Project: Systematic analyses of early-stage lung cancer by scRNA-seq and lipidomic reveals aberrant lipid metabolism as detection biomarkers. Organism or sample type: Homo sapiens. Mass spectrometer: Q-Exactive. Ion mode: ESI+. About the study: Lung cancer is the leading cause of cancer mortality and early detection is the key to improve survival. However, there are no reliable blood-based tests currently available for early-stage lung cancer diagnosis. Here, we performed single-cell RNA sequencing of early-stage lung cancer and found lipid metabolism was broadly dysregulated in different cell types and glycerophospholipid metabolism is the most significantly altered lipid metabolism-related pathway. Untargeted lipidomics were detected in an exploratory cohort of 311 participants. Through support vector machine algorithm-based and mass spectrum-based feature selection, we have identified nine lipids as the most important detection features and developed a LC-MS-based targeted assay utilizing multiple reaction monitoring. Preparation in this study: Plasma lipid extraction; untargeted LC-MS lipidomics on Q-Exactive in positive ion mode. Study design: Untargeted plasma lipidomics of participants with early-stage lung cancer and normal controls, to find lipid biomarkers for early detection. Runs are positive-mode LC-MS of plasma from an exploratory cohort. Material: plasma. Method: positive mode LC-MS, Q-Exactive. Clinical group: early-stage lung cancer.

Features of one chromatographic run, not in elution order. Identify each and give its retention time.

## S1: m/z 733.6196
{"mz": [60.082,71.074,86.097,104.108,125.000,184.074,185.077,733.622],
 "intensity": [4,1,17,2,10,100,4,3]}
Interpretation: Lipid: SM 36:0;O2 (C41H85N2O6P, [M+H]+). Only the total of carbons and double bonds is known. Retention time: 13.1 min.

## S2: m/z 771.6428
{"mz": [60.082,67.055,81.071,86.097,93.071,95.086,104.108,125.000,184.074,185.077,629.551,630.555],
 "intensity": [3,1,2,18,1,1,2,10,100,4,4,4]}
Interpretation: Lipid SM 39:2;O2 (C44H87N2O6P, [M+H]+); chains and positions are not fixed. Retention time: 13.2 min.

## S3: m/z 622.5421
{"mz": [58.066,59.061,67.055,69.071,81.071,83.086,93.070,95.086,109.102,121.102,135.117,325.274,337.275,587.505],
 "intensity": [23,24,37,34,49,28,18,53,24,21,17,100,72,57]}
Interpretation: The ion is C38H72NO5+. Likely class: Glycerolipids. Retention time: 13.3 min.

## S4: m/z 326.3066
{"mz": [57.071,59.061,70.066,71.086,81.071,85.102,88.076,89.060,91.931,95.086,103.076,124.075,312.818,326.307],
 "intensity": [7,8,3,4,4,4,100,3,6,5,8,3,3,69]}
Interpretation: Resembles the [M+H]+ spectrum of Palmitoylethanolamide (CCCCCCCCCCCCCCCC(=O)NCCO, m/z 300.2897); the precursor differs by +C2H2. Likely C20H39NO2, observed as [M+H]+. The scaffold is a hypothesis. Retention time: 5.7 min.

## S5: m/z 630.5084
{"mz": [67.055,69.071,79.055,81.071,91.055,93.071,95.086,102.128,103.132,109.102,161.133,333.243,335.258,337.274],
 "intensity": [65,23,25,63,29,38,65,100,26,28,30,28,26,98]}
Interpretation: The ion is best explained as C39H68NO5+. Retention time: 12.4 min.

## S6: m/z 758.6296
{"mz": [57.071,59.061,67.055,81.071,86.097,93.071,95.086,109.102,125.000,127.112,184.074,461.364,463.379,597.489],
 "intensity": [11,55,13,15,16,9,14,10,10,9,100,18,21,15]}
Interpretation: Level 4: C47H84NO6+. Retention time: 14.4 min.

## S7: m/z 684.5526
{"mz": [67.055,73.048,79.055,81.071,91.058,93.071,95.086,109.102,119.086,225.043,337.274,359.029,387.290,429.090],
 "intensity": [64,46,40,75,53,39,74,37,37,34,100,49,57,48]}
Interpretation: The ion is C43H74NO5+. Likely class: Glycerolipids. Retention time: 13.0 min.

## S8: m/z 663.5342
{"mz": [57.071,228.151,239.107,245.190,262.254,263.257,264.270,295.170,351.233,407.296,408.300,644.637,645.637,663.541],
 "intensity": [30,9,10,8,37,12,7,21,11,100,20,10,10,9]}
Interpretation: Ion formula probably C39H76KO5+. Retention time: 14.8 min.

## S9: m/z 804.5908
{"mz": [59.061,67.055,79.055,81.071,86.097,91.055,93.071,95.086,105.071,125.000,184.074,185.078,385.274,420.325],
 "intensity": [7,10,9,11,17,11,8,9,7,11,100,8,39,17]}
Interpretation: The ion is C47H83NO7P+. Likely class: Glycerophospholipids. Retention time: 13.7 min.

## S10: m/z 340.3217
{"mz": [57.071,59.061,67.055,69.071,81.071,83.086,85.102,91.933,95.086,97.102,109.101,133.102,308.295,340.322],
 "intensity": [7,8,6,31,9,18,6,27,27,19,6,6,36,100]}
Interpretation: The ion is C21H42NO2+. Retention time: 5.1 min.

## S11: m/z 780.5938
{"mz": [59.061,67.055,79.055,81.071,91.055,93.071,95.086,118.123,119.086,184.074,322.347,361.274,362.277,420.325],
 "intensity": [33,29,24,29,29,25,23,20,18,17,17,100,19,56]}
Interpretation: The ion is C45H83NO7P+. Likely class: Glycerophospholipids. Retention time: 13.8 min.

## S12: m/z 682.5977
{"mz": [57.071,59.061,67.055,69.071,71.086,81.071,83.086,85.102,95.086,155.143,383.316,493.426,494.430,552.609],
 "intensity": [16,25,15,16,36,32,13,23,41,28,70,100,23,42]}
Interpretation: The ion is C41H80NO6+. Likely class: Glycerolipids. Retention time: 14.5 min.

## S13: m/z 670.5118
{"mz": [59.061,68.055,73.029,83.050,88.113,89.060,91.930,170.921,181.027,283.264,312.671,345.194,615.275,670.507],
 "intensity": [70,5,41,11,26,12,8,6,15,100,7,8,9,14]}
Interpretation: The ion is C34H72NO11+. Likely class: Fatty Acyls. Retention time: 5.1 min.

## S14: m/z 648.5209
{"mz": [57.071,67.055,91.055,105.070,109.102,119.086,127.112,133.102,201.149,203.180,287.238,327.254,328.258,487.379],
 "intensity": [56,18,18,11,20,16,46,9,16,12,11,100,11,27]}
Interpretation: [M+NH4]+ of TG 36:4, C39H66O6 (rule-based lipid annotation). Only the total of carbons and double bonds is known. Retention time: 13.0 min.

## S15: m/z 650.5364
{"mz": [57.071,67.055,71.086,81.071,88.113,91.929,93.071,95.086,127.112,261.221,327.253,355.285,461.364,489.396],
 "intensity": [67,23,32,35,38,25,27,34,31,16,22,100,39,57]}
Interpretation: The ion is C39H72NO6+. Likely class: Glycerolipids. Retention time: 13.3 min.

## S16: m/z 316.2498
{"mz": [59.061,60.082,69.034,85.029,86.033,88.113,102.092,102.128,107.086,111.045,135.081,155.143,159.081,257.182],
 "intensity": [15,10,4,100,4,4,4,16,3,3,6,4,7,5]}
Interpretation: The ion is C17H34NO4+. Likely class: Fatty Acyls. Retention time: 1.9 min.

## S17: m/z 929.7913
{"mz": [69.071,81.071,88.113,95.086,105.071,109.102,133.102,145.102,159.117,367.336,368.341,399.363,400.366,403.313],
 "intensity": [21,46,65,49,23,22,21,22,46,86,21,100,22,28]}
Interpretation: The ion is C57H105N2O7+. Another ion of the same compound would help confirm this. Retention time: 15.0 min.
